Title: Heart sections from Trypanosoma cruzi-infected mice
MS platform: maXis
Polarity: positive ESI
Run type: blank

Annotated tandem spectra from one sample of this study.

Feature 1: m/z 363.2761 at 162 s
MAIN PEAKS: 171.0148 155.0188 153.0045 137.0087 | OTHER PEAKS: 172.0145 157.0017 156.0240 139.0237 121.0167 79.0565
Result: No annotation.

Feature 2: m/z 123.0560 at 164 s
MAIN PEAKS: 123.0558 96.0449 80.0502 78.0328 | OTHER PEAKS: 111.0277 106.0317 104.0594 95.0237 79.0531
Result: Composition C6H7N2O+; not identified further. Likely class: Pyridines and derivatives. Confidence 1.00.
Fragment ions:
m/z 78.0328 C5H4N+ (loss of CH3NO)
m/z 80.0502 C5H6N+ (loss of HNCO)
m/z 96.0449 C5H6NO+ (loss of HCN)
m/z 123.0558 C6H7N2O+ precursor

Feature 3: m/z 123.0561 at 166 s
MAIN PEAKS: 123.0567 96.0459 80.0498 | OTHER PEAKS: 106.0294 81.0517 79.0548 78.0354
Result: Composition C6H7N2O+; not identified further. Likely class: Pyridines and derivatives. Confidence 1.00.
Fragment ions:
m/z 78.0354 C5H4N+ (loss of CH3NO)
m/z 80.0498 C5H6N+ (loss of HNCO)
m/z 96.0459 C5H6NO+ (loss of HCN)
m/z 106.0294 C6H4NO+ (loss of NH3)
m/z 123.0567 C6H7N2O+ precursor

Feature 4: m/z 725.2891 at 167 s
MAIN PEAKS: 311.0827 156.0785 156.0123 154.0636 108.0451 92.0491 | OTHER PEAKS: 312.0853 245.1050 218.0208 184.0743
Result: Not annotated.

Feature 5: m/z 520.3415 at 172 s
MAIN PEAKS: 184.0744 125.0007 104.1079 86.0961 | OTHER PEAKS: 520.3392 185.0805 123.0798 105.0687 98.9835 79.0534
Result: Lipid: LPC 18:2 (C26H50NO7P, [M+H]+).
Fragment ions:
m/z 79.0534 C6H7+
m/z 86.0961 C5H12N+
m/z 98.9835 H4O4P+
m/z 104.1079 C5H14NO+
m/z 105.0687 C8H9+
m/z 123.0798 C8H11O+
m/z 125.0007 C2H6O4P+
m/z 184.0744 C5H15NO4P+
m/z 520.3392 C26H51NO7P+ precursor

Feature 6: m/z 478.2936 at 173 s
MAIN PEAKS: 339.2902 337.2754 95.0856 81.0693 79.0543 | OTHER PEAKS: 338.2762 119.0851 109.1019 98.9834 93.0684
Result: Lipid: LPE 18:2 (C23H44NO7P, [M+H]+).
Fragment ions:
m/z 79.0543 C6H7+
m/z 81.0693 C6H9+
m/z 95.0856 C7H11+
m/z 98.9834 H4O4P+
m/z 109.1019 C8H13+
m/z 119.0851 C9H11+
m/z 337.2754 C21H37O3+
m/z 339.2902 C21H39O3+

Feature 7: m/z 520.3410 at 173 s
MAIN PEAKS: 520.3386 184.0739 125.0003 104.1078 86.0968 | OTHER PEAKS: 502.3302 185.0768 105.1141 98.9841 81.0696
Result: [M+H]+ of LPC 18:2, C26H50NO7P (rule-based lipid annotation). Double-bond position and branching are not determined.
Fragment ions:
m/z 81.0696 C6H9+
m/z 86.0968 C5H12N+
m/z 98.9841 H4O4P+
m/z 104.1078 C5H14NO+
m/z 125.0003 C2H6O4P+
m/z 184.0739 C5H15NO4P+
m/z 502.3302 C26H49NO6P+ (loss of H2O)
m/z 520.3386 C26H51NO7P+ precursor

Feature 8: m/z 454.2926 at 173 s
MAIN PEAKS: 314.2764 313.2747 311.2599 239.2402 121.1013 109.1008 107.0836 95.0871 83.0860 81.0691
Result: Level 3: LPE 16:0 | C21H44NO7P | [M+H]+. Branching and the place of the chain on the backbone are not determined.
Fragment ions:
m/z 81.0691 C6H9+
m/z 83.0860 C6H11+
m/z 95.0871 C7H11+
m/z 109.1008 C8H13+
m/z 121.1013 C9H13+
m/z 239.2402 C16H31O+
m/z 311.2599 C19H35O3+
m/z 313.2747 C19H37O3+

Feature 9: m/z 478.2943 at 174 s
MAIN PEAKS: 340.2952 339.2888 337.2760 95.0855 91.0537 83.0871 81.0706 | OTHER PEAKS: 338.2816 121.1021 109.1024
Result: Level 3: LPE 18:2 | C23H44NO7P | [M+H]+. The chain is known only by its carbons and double bonds.
Fragment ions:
m/z 81.0706 C6H9+
m/z 83.0871 C6H11+
m/z 91.0537 C7H7+
m/z 95.0855 C7H11+
m/z 109.1024 C8H13+
m/z 121.1021 C9H13+
m/z 337.2760 C21H37O3+
m/z 339.2888 C21H39O3+

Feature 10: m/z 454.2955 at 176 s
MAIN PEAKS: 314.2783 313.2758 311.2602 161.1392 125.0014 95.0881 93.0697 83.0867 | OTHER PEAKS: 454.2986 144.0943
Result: LPE 16:0, C21H44NO7P, [M+H]+; lysophosphatidylethanolamine by its class-specific fragments. Branching and the place of the chain on the backbone are not determined.
Fragment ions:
m/z 83.0867 C6H11+
m/z 93.0697 C7H9+
m/z 311.2602 C19H35O3+
m/z 313.2758 C19H37O3+
m/z 454.2986 C21H45NO7P+ precursor

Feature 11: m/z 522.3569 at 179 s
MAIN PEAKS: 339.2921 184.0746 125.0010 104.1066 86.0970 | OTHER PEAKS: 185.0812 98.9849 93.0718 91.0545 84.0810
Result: Level 3: LPC 18:1 | C26H52NO7P | [M+H]+. The chain is known only by its carbons and double bonds.
Fragment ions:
m/z 84.0810 C5H10N+
m/z 86.0970 C5H12N+
m/z 91.0545 C7H7+
m/z 93.0718 C7H9+
m/z 98.9849 H4O4P+
m/z 104.1066 C5H14NO+
m/z 125.0010 C2H6O4P+
m/z 185.0812 C9H13O4+
m/z 339.2921 C21H39O3+

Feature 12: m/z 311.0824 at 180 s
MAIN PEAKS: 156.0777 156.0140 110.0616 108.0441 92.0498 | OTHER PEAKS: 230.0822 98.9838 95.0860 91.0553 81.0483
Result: Level 3: C12H14N4O4S | [M+H]+ | Sulfadimethoxine or isomer | COc1cc(NS(=O)(=O)c2ccc(N)cc2)nc(OC)n1. Compound class: Benzenoids / Benzene and substituted derivatives.
Fragment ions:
m/z 92.0498 C6H6N+
m/z 108.0441 C6H6NO+
m/z 110.0616 C6H8NO+
m/z 156.0777 C6H10N3O2+

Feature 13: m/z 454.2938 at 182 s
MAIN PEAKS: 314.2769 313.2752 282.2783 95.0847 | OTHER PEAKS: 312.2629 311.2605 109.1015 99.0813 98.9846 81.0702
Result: lysophosphatidylethanolamine; LPE 16:0; C21H44NO7P; [M+H]+. The spectrum gives chain length, not branching or attachment site.
Fragment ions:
m/z 81.0702 C6H9+
m/z 95.0847 C7H11+
m/z 98.9846 H4O4P+
m/z 99.0813 C6H11O+
m/z 109.1015 C8H13+
m/z 282.2783 C18H36NO+
m/z 311.2605 C19H35O3+
m/z 313.2752 C19H37O3+

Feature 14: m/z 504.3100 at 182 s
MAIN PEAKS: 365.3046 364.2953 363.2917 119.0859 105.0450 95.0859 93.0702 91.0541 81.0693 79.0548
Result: lysophosphatidylethanolamine; LPE 20:3; C25H46NO7P; [M+H]+. Double-bond position and branching are not determined.
Fragment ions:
m/z 79.0548 C6H7+
m/z 81.0693 C6H9+
m/z 91.0541 C7H7+
m/z 93.0702 C7H9+
m/z 95.0859 C7H11+
m/z 119.0859 C9H11+
m/z 363.2917 C23H39O3+
m/z 365.3046 C23H41O3+

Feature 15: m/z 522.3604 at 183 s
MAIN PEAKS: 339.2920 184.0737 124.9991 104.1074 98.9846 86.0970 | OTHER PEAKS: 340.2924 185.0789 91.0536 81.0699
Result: C26H52NO7P, [M+H]+: LPC 18:1 or an isomer (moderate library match). Compound class: lysophosphatidylcholine.
Fragment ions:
m/z 81.0699 C6H9+
m/z 86.0970 C5H12N+
m/z 98.9846 H4O4P+
m/z 104.1074 C5H14NO+
m/z 124.9991 C2H6O4P+
m/z 184.0737 C5H15NO4P+
m/z 339.2920 C21H39O3+

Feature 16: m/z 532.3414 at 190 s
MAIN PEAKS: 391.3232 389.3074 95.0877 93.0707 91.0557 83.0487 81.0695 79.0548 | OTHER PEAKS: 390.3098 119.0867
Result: Composition C27H51NO7P+; not identified further. Likely class: Glycerophospholipids. Confidence 0.99.
Fragment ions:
m/z 79.0548 C6H7+
m/z 81.0695 C6H9+
m/z 83.0487 C5H7O+
m/z 91.0557 C7H7+
m/z 93.0707 C7H9+
m/z 119.0867 C9H11+
m/z 389.3074 C25H41O3+
m/z 391.3232 C25H43O3+

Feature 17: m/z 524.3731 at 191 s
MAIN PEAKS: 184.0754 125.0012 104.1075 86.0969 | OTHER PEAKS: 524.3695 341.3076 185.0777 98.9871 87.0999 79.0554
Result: Level 3: LPC 18:0 | C26H54NO7P | [M+H]+.
Fragment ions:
m/z 86.0969 C5H12N+
m/z 104.1075 C5H14NO+
m/z 125.0012 C2H6O4P+
m/z 341.3076 C21H41O3+
m/z 524.3695 C26H55NO7P+ precursor

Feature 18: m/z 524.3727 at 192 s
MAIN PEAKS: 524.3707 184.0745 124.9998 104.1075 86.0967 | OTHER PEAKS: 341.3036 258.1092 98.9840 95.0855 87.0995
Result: Lipid: LPC 18:0 (C26H54NO7P, [M+H]+). Branching and the place of the chain on the backbone are not determined.
Fragment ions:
m/z 86.0967 C5H12N+
m/z 95.0855 C7H11+
m/z 98.9840 H4O4P+
m/z 104.1075 C5H14NO+
m/z 124.9998 C2H6O4P+
m/z 184.0745 C5H15NO4P+
m/z 258.1092 C8H21NO6P+
m/z 524.3707 C26H55NO7P+ precursor

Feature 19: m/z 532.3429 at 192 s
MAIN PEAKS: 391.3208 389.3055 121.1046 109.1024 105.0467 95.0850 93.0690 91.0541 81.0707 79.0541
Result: Level 3: LPE 22:3 | C27H50NO7P | [M+H]+. The chain is known only by its carbons and double bonds.
Fragment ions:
m/z 79.0541 C6H7+
m/z 81.0707 C6H9+
m/z 91.0541 C7H7+
m/z 93.0690 C7H9+
m/z 95.0850 C7H11+
m/z 109.1024 C8H13+
m/z 389.3055 C25H41O3+
m/z 391.3208 C25H43O3+

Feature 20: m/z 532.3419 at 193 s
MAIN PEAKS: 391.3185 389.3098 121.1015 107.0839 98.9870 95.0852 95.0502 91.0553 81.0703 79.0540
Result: Level 3: LPE 22:3 | C27H50NO7P | [M+H]+.
Fragment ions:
m/z 79.0540 C6H7+
m/z 81.0703 C6H9+
m/z 91.0553 C7H7+
m/z 95.0502 C6H7O+
m/z 95.0852 C7H11+
m/z 121.1015 C9H13+
m/z 389.3098 C25H41O3+
m/z 391.3185 C25H43O3+
